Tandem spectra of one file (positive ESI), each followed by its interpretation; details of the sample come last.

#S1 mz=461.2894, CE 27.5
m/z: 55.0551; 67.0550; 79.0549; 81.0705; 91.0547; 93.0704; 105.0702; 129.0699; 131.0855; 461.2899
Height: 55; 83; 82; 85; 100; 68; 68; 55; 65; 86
label: C4H7+; C5H7+; C6H7+; C6H9+; C7H7+; C7H9+; C8H9+; C10H9+; C10H11+; precursor
Identity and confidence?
Composition C27H41O6+; not identified further. Confidence 0.97.

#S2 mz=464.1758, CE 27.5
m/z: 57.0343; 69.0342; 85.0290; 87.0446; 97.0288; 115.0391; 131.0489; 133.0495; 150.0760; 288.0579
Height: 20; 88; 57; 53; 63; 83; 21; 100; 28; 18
label: C3H5O+; C4H5O+; C4H5O2+; C4H7O2+; C5H5O2+; C5H7O3+; C9H7O+; C5H9O4+; C5H12NO4+; -
What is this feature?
Composition C19H30NO12+; not identified further. Likely class: Organooxygen compounds. Confidence 1.00.

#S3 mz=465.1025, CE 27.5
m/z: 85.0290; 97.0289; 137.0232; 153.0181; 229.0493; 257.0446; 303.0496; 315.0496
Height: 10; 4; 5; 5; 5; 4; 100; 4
label: C4H5O2+; C5H5O2+; C7H5O3+; C7H5O4+; C13H9O4+; C14H9O5+; C15H11O7+; -
What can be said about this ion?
Neutral formula C21H20O12 ([M+H]+); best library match Hyperoside, SMILES Oc1cc(O)c2c(=O)c(OC3OC(CO)C(O)C(O)C3O)c(-c3ccc(O)c(O)c3)oc2c1. The spectrum does not separate it from Isoquercitroside (O=c1c(OC2OC(C(O)CO)C(O)C2O)c(-c2ccc(O)c(O)c2)oc2cc(O)cc(O)c12).

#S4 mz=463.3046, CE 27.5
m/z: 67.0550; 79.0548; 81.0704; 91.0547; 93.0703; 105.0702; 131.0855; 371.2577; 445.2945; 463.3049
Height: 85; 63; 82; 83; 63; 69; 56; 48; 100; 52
label: C5H7+; C6H7+; C6H9+; C7H7+; C7H9+; C8H9+; C10H11+; C24H35O3+; C27H41O5+; precursor
What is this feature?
Composition C27H43O6+; not identified further. Confidence 0.93.

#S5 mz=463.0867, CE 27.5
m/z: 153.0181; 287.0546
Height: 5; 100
label: C7H5O4+; C15H11O6+
What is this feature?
Luteolin 7-glucuronide, O=C(O)C1OC(Oc2cc(O)c3c(=O)cc(-c4ccc(O)c(O)c4)oc3c2)C(O)C(O)C1O or a close isomer (C21H18O12, [M+H]+). Likely class: Flavonoids. Confidence 0.95.
Chance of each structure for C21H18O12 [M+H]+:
0.31 Luteolin 7-glucuronide, O=C(O)C1OC(Oc2cc(O)c3c(=O)cc(-c4ccc(O)c(O)c4)oc3c2)C(O)C(O)C1O
0.05 Luteolin 3'-o-glucuronide, O=C(O)C1OC(Oc2cc(-c3cc(=O)c4c(O)cc(O)cc4o3)ccc2O)C(O)C(O)C1O
0.64 not listed

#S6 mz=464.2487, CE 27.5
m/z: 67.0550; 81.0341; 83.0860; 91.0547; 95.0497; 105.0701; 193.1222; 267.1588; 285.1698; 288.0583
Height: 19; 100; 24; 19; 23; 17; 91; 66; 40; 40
label: C5H7+; C5H5O+; C6H11+; C7H7+; C6H7O+; C8H9+; C12H17O2+; C15H23O4+; C15H25O5+; -
Which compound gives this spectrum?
C21H38NO10+; most likely C21H34O10 as [M+NH4]+. No structure assigned. Confidence 0.98.

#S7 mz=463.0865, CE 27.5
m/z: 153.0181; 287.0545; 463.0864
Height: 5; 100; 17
label: C7H5O4+; C15H11O6+; precursor
What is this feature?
Composition C21H19O12+; not identified further. Likely class: Flavonoids. Confidence 1.00.

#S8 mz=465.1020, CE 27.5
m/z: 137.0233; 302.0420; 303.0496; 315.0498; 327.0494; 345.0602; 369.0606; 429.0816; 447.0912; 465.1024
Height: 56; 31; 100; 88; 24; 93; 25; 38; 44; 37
label: C7H5O3+; C15H10O7+•; C15H11O7+; C16H11O7+; C17H11O7+; C17H13O8+; C19H13O8+; C21H17O10+; C21H19O11+; precursor
What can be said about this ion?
Composition C21H21O12+; not identified further. Confidence 1.00.

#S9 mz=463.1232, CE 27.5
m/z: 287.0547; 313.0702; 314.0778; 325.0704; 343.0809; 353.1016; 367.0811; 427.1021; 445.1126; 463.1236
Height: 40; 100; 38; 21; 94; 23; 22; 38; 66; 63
label: C15H11O6+; C17H13O6+; C17H14O6+•; C18H13O6+; C18H15O7+; C20H17O6+; C20H15O7+; C22H19O9+; C22H21O10+; precursor
Best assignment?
Composition C22H23O11+; not identified further. Likely class: Flavonoids. Confidence 1.00.

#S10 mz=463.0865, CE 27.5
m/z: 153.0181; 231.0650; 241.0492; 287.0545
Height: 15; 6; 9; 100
label: C7H5O4+; C13H11O4+; C14H9O4+; C15H11O6+
What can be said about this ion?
Luteolin 7-glucuronide, O=C(O)C1OC(Oc2cc(O)c3c(=O)cc(-c4ccc(O)c(O)c4)oc3c2)C(O)C(O)C1O or a close isomer (C21H18O12, [M+H]+). Confidence 0.92.
Chance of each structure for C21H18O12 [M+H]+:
0.30 Luteolin 7-glucuronide, O=C(O)C1OC(Oc2cc(O)c3c(=O)cc(-c4ccc(O)c(O)c4)oc3c2)C(O)C(O)C1O
0.05 Luteolin 3'-o-glucuronide, O=C(O)C1OC(Oc2cc(-c3cc(=O)c4c(O)cc(O)cc4o3)ccc2O)C(O)C(O)C1O
0.65 not listed

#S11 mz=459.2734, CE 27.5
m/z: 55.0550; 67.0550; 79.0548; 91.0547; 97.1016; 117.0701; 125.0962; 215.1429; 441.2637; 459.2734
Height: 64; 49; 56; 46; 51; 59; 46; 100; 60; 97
label: C4H7+; C5H7+; C6H7+; C7H7+; C7H13+; C9H9+; C8H13O+; C15H19O+; C27H37O5+; precursor
Which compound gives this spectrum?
Composition C27H39O6+; not identified further. Confidence 0.95.

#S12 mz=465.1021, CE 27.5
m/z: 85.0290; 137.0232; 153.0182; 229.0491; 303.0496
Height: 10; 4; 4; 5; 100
label: C4H5O2+; C7H5O3+; C7H5O4+; C13H9O4+; C15H11O7+
Annotation?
Hyperoside, C21H20O12, [M+H]+, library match (level 2). SMILES O=c1c(OC2OC(CO)C(O)C(O)C2O)c(-c2ccc(O)c(O)c2)oc2cc(O)cc(O)c12 Ambiguous: Isoquercitroside (O=c1c(OC2OC(C(O)CO)C(O)C2O)c(-c2ccc(O)c(O)c2)oc2cc(O)cc(O)c12) fits too. (Phenylpropanoids and polyketides > Flavonoids).

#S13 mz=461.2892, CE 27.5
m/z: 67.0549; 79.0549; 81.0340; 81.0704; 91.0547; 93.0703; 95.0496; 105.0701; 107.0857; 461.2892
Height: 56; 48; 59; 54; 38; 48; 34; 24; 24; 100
label: C5H7+; C6H7+; C5H5O+; C6H9+; C7H7+; C7H9+; C6H7O+; C8H9+; C8H11+; precursor
Annotation?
Composition C27H41O6+; not identified further. Confidence 0.97.

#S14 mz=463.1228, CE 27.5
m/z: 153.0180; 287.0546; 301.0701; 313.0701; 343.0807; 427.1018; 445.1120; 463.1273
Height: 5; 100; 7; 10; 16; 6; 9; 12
label: C7H5O4+; C15H11O6+; C16H13O6+; C17H13O6+; C18H15O7+; C22H19O9+; C22H21O10+; precursor
Annotation?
The ion is best explained as C22H23O11+.

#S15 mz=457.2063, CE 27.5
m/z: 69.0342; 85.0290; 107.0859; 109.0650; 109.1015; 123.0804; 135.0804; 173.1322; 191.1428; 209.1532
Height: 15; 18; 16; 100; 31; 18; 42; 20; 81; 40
label: C4H5O+; C4H5O2+; C8H11+; C7H9O+; C8H13+; C8H11O+; C9H11O+; C13H17+; C13H19O+; C13H21O2+
Which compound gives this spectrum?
Composition C22H33O10+; not identified further. Confidence 0.99.

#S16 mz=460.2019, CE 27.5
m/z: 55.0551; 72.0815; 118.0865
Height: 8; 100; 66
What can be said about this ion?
Unknown.

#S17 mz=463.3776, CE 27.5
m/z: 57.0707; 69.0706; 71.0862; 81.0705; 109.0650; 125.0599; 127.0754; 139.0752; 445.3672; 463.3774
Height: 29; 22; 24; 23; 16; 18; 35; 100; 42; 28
label: C4H9+; C5H9+; C5H11+; C6H9+; C7H9O+; C7H9O2+; C7H11O2+; C8H11O2+; C29H49O3+; precursor
Annotation?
Composition C29H51O4+; not identified further. Confidence 0.98.

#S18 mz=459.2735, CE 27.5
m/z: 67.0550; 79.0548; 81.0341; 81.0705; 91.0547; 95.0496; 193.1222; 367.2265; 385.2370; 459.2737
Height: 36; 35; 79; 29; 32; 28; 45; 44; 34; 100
label: C5H7+; C6H7+; C5H5O+; C6H9+; C7H7+; C6H7O+; C12H17O2+; C24H31O3+; C24H33O4+; precursor
Identity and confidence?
Composition C27H39O6+; not identified further. Confidence 0.94.

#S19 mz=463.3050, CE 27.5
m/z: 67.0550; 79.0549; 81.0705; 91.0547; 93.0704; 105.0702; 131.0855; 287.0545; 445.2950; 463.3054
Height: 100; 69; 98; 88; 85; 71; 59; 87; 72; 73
label: C5H7+; C6H7+; C6H9+; C7H7+; C7H9+; C8H9+; C10H11+; -; C27H41O5+; precursor
What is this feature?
Composition C27H43O6+; not identified further. Confidence 0.95.

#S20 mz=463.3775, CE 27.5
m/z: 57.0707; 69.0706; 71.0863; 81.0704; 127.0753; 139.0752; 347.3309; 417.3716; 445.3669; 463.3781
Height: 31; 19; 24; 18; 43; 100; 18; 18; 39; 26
label: C4H9+; C5H9+; C5H11+; C6H9+; C7H11O2+; C8H11O2+; C24H43O+; C28H49O2+; C29H49O3+; precursor
Identity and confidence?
Composition C29H51O4+; not identified further. Confidence 0.98.

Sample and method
Study organism: Cyperus rotundus
Mass spectrometer: Q Exactive
Study: Reference metabolome of Cyperus rotundus, several tissues, redundant spectra removed
